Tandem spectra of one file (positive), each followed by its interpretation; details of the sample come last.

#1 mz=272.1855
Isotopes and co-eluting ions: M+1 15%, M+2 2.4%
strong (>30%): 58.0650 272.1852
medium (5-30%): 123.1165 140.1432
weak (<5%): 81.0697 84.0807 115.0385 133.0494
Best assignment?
The ion is C14H26NO4+. tR 0.7 min. CE 30.
Assigned peaks: 272.1852: C14H26NO4+ precursor; 140.1432: C9H18N+; 123.1165: C9H15+; 115.0385: C5H7O3+; 84.0807: C5H10N+; 58.0650: C3H8N+

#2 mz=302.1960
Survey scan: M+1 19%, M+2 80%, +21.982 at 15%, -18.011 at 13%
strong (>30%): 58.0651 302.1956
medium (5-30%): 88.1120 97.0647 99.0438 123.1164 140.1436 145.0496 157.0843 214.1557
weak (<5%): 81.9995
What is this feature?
Ion C15H28NO5+, likely [M+H]+ of C15H27NO5; structure open. tR 0.7 min. CE 30.
Assigned peaks: 302.1956: C15H28NO5+ precursor; 145.0496: C6H9O4+; 140.1436: C9H18N+; 123.1164: C9H15+; 99.0438: C5H7O2+; 97.0647: C6H9O+; 88.1120: C5H14N+; 58.0651: C3H8N+
Candidates for C15H27NO5 [M+H]+, with the chance of each: 0.10 CC1(C)CC(OC(=O)CCC(=O)OCCO)CC(C)(C)N1; 0.05 2-(2,2,6,6-tetramethylpiperidin-4-yl)oxyhexanedioic acid, CC1(C)CC(OC(CCCC(=O)O)C(=O)O)CC(C)(C)N1; 0.85 not listed

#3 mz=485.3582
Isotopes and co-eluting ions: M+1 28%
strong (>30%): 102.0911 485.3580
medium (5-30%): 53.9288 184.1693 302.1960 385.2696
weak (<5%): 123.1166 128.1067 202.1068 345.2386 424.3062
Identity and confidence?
The ion is C26H49N2O6+. tR 0.8 min. CE 30.
Assigned peaks: 485.3580: C26H49N2O6+ precursor; 385.2696: C20H37N2O5+; 302.1960: C15H28NO5+; 184.1693: C11H22NO+; 128.1067: C7H14NO+; 123.1166: C9H15+; 102.0911: C5H12NO+

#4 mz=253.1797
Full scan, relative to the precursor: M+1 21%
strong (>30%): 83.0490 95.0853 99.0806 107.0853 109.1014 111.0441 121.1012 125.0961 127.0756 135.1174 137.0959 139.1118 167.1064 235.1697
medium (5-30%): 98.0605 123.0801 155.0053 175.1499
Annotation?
The ion is C15H25O3+. tR 1.0 min. CE 30.
Assigned peaks: 235.1697: C15H23O2+ (H2O lost); 167.1064: C10H15O2+ (C5H10O lost); 139.1118: C9H15O+; 137.0959: C9H13O+; 135.1174: C10H15+; 127.0756: C7H11O2+; 125.0961: C8H13O+; 123.0801: C8H11O+; 121.1012: C9H13+; 111.0441: C6H7O2+; 109.1014: C8H13+; 107.0853: C8H11+; 99.0806: C6H11O+; 95.0853: C7H11+; 83.0490: C5H7O+

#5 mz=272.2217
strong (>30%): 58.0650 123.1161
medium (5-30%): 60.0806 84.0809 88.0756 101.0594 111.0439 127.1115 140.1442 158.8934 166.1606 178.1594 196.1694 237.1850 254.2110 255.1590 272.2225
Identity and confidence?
The ion is C15H30NO3+. tR 0.8 min. CE 30.
Assigned peaks: 272.2225: C15H30NO3+ precursor; 254.2110: C15H28NO2+ (H2O lost); 237.1850: C15H25O2+ (H2O + NH3 lost); 196.1694: C12H22NO+ (C3H8O2 lost); 178.1594: C12H20N+ (C3H10O3 lost); 127.1115: C8H15O+; 123.1161: C9H15+; 111.0439: C6H7O2+; 101.0594: C5H9O2+; 88.0756: C4H10NO+; 84.0809: C5H10N+; 60.0806: C3H10N+; 58.0650: C3H8N+

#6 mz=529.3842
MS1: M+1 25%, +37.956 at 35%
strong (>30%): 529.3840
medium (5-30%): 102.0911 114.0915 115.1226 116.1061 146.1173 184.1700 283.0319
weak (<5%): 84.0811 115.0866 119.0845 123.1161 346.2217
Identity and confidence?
The ion is C28H53N2O7+. tR 0.8 min. CE 30.
Assigned peaks: 529.3840: C28H53N2O7+ precursor; 346.2217: C17H32NO6+; 184.1700: C11H22NO+; 146.1173: C7H16NO2+; 123.1161: C9H15+; 119.0845: C9H11+; 116.1061: C6H14NO+; 115.1226: C6H15N2+; 115.0866: C5H11N2O+; 114.0915: C6H12NO+; 102.0911: C5H12NO+; 84.0811: C5H10N+

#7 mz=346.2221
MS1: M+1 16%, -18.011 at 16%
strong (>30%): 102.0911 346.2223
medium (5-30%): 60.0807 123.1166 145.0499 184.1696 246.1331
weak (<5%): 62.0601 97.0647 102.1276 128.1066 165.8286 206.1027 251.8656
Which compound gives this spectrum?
Ion C17H32NO6+, likely [M+H]+ of C17H31NO6; structure open. tR 0.8 min. CE 30.
Assigned peaks: 346.2223: C17H32NO6+ precursor; 246.1331: C11H20NO5+; 184.1696: C11H22NO+; 145.0499: C6H9O4+; 128.1066: C7H14NO+; 123.1166: C9H15+; 102.0911: C5H12NO+; 62.0601: C2H8NO+; 60.0807: C3H10N+
Candidates for C17H31NO6 [M+H]+, with the chance of each: 0.16 CC1(C)CC(OC(=O)CCC(=O)OCCO)CC(C)(C)N1CCO (in silico); 0.05 CC1(C)CC(OCCOC(=O)CCC(=O)O)CC(C)(C)N1CCO (in silico); 0.79 not listed

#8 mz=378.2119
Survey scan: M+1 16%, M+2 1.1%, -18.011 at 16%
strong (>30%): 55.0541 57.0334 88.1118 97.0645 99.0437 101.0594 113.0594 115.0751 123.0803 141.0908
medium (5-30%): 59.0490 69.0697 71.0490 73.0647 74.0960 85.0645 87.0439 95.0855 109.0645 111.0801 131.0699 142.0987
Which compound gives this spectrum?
The ion is C17H32NO8+. tR 0.6 min. CE 30.
Assigned peaks: 141.0908: C8H13O2+; 131.0699: C6H11O3+; 123.0803: C8H11O+; 115.0751: C6H11O2+; 113.0594: C6H9O2+; 111.0801: C7H11O+; 109.0645: C7H9O+; 101.0594: C5H9O2+; 99.0437: C5H7O2+; 97.0645: C6H9O+; 95.0855: C7H11+; 87.0439: C4H7O2+; 85.0645: C5H9O+; 73.0647: C4H9O+; 71.0490: C4H7O+; 69.0697: C5H9+; 59.0490: C3H7O+; 57.0334: C3H5O+; 55.0541: C4H7+

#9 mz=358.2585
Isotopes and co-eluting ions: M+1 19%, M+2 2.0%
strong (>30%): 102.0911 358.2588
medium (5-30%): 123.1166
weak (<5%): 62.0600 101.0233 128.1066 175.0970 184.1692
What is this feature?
Best ion formula, uncertain: C19H36NO5+. tR 0.9 min. CE 30.
Assigned peaks: 358.2588: C19H36NO5+ precursor; 128.1066: C7H14NO+; 123.1166: C9H15+; 102.0911: C5H12NO+; 62.0600: C2H8NO+

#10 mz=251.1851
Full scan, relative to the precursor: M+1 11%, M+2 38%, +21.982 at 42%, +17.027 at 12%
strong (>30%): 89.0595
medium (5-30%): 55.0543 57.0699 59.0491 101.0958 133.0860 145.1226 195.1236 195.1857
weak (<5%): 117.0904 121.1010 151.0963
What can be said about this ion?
[M+H]+, C12H26O5, CCCCOCCOCCOCCOCCO, Tetraethyleneglycol monobutyl ether [level 2]. tR 0.9 min. CE 30.
Assigned peaks: 151.0963: C6H15O4+ (*OCCOCCOCCO); 145.1226: C8H17O2+ (*CCOCCOCCCC); 133.0860: C6H13O3+ (*CCOCCOCCO); 117.0904: C6H13O2+ (*OCCOCCCC); 101.0958: C6H13O+ (*CCOCCCC); 89.0595: C4H9O2+ (*CCOCCO); 59.0491: C3H7O+; 57.0699: C4H9+ (*CCCC); 55.0543: C4H7+

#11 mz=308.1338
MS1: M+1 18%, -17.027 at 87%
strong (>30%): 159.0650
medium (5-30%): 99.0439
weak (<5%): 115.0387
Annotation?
The ion is C12H22NO8+. tR 0.7 min. CE 30.
Assigned peaks: 159.0650: C7H11O4+; 99.0439: C5H7O2+

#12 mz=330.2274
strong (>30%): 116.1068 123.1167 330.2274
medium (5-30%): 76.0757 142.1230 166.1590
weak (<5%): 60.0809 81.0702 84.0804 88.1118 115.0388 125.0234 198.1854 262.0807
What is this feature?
Ion C17H32NO5+, likely [M+H]+ of C17H31NO5; structure open. tR 0.9 min. CE 30.
Assigned peaks: 330.2274: C17H32NO5+ precursor; 166.1590: C11H20N+; 142.1230: C8H16NO+; 123.1167: C9H15+; 116.1068: C6H14NO+; 115.0388: C5H7O3+; 76.0757: C3H10NO+
Candidates for C17H31NO5 [M+H]+, with the chance of each: 0.09 COCCN1C(C)(C)CC(OC(=O)CCCC(=O)O)CC1(C)C (in silico); 0.06 COCCN1C(C)(C)CC(OC(=O)CCC(=O)OC)CC1(C)C (in silico); 0.85 not listed

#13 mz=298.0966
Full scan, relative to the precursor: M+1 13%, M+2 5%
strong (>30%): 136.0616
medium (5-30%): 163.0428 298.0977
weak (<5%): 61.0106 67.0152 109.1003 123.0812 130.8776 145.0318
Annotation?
5'-methylthioadenosine, CSCC1OC(n2cnc3c(N)ncnc32)C(O)C1O; C11H15N5O3S, [M+H]+. No standard was run. tR 0.6 min. CE 30.
Assigned peaks: 298.0977: C11H16N5O3S+ precursor; 163.0428: C6H11O3S+ (*C1OC(CSC)C(O)C1O); 136.0616: C5H6N5+ protonated adenine
Candidates for C11H15N5O3S [M+H]+, with the chance of each: 0.95 5'-methylthioadenosine, CSCC1OC(n2cnc3c(N)ncnc32)C(O)C1O; 0.05 not listed

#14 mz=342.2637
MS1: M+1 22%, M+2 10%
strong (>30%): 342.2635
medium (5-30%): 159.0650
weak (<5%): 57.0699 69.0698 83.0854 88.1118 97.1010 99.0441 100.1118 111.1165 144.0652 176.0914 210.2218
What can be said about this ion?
The ion is C19H36NO4+. tR 0.9 min. CE 30.
Assigned peaks: 342.2635: C19H36NO4+ precursor; 210.2218: C14H28N+; 176.0914: C7H14NO4+; 159.0650: C7H11O4+; 144.0652: C6H10NO3+; 111.1165: C8H15+; 100.1118: C6H14N+; 99.0441: C5H7O2+; 97.1010: C7H13+; 88.1118: C5H14N+; 83.0854: C6H11+; 69.0698: C5H9+; 57.0699: C4H9+

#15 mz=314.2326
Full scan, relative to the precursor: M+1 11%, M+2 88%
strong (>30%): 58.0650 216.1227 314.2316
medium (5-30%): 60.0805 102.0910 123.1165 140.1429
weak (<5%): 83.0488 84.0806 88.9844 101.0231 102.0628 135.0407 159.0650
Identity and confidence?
The ion is C17H32NO4+. tR 0.8 min. CE 30.
Assigned peaks: 314.2316: C17H32NO4+ precursor; 216.1227: C10H18NO4+ (C7H14 lost); 159.0650: C7H11O4+; 140.1429: C9H18N+; 123.1165: C9H15+; 102.0910: C5H12NO+; 101.0231: C4H5O3+; 84.0806: C5H10N+; 83.0488: C5H7O+; 60.0805: C3H10N+; 58.0650: C3H8N+

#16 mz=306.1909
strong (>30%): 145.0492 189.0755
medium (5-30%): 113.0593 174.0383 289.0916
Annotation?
The ion is C14H28NO6+. tR 0.7 min. CE 30.
Assigned peaks: 189.0755: C8H13O5+; 145.0492: C6H9O4+; 113.0593: C6H9O2+

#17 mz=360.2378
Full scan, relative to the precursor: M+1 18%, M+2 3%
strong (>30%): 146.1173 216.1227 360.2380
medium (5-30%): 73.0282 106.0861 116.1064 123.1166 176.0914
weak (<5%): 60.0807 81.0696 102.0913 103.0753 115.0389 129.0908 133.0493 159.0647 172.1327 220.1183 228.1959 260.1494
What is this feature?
Best ion formula, uncertain: C18H34NO6+. tR 0.8 min. CE 30.
Assigned peaks: 360.2380: C18H34NO6+ precursor; 260.1494: C12H22NO5+; 228.1959: C13H26NO2+; 216.1227: C10H18NO4+; 176.0914: C7H14NO4+; 172.1327: C9H18NO2+; 159.0647: C7H11O4+; 146.1173: C7H16NO2+; 129.0908: C7H13O2+; 123.1166: C9H15+; 116.1064: C6H14NO+; 115.0389: C5H7O3+; 106.0861: C4H12NO2+; 102.0913: C5H12NO+; 73.0282: C3H5O2+

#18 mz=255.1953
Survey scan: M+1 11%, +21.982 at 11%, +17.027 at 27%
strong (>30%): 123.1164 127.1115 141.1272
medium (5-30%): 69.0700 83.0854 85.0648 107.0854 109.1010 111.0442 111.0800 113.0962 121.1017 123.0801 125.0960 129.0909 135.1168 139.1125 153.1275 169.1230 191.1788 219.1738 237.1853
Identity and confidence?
The ion is C15H27O3+. tR 1.0 min. CE 30.
Assigned peaks: 237.1853: C15H25O2+ (H2O lost); 219.1738: C15H23O+ (2 H2O lost); 191.1788: C14H23+ (CH2O2 + H2O lost); 169.1230: C10H17O2+ (C5H10O lost); 153.1275: C10H17O+; 141.1272: C9H17O+; 139.1125: C9H15O+; 135.1168: C10H15+; 129.0909: C7H13O2+; 127.1115: C8H15O+; 125.0960: C8H13O+; 123.1164: C9H15+; 123.0801: C8H11O+; 121.1017: C9H13+; 113.0962: C7H13O+; 111.0800: C7H11O+; 111.0442: C6H7O2+; 109.1010: C8H13+; 107.0854: C8H11+; 85.0648: C5H9O+; 83.0854: C6H11+; 69.0700: C5H9+

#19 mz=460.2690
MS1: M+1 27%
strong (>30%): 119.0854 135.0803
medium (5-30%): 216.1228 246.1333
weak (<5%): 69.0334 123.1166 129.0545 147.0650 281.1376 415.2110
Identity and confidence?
Level 4: C26H38NO6+. tR 0.6 min. CE 30.
Assigned peaks: 246.1333: C11H20NO5+; 216.1228: C10H18NO4+; 135.0803: C9H11O+; 119.0854: C9H11+

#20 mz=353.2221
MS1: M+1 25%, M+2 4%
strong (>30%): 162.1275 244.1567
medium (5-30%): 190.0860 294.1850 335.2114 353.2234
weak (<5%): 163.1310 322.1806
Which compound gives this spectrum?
The ion is C22H29N2O2+. Class: Oxazinanes. tR 0.9 min. CE 30.
Assigned peaks: 353.2234: C22H29N2O2+ precursor; 335.2114: C22H27N2O+ (H2O lost); 294.1850: C20H24NO+ (C2H5NO lost); 244.1567: C15H20N2O+•; 190.0860: C11H12NO2+; 162.1275: C11H16N+

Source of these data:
Sample origin: Caenorhabditis elegans
Instrument: Thermo Orbitrap ID-X Tribrid
This injection: time: day 1 adult; method: positive mode lipidomics, C18; material: whole worms (day 1 adults); genotype: osm-8(dr170) mutant; medium: NGM plates with OP50, 51 mM NaCl; sample source: C.Elegans tissue
Study: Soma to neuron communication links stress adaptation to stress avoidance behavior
